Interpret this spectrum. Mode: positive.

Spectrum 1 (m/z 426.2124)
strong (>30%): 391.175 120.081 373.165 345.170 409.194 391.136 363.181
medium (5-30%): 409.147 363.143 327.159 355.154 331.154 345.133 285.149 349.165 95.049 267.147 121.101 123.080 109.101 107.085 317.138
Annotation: Composition C21H32NO8+; not identified further. RT 364 s.
Peaks:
  m/z 391.175 C21H27O7+ (loss of H2O + NH3)
  m/z 373.165 C21H25O6+ (loss of 2 H2O + NH3)
  m/z 363.181 C20H27O6+ (loss of CH5NO2)
  m/z 363.143 C19H23O7+ (loss of C2H9NO)
  m/z 355.154 C21H23O5+ (loss of H9NO3)
  m/z 349.165 C19H25O6+ (loss of C2H7NO2)
  m/z 345.170 C20H25O5+ (loss of CH7NO3)
  m/z 345.133 C19H21O6+ (loss of C2H11NO2)
  m/z 331.154 C19H23O5+ (loss of C2H9NO3)
  m/z 327.159 C20H23O4+ (loss of CH9NO4)
  m/z 317.138 C18H21O5+ (loss of C3H11NO3)
  m/z 285.149 C18H21O3+ (loss of C3H11NO5)
  m/z 267.147 C14H21NO4+•
  m/z 109.101 C8H13+
  m/z 107.085 C8H11+
  m/z 95.049 C6H7O+

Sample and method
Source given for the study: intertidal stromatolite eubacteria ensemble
Mass spectrometer: Q Exactive
Setting: stromatolite barrage pool
Material: pool water (dissolved organic matter)
Method: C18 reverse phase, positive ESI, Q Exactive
Site: S6
Study: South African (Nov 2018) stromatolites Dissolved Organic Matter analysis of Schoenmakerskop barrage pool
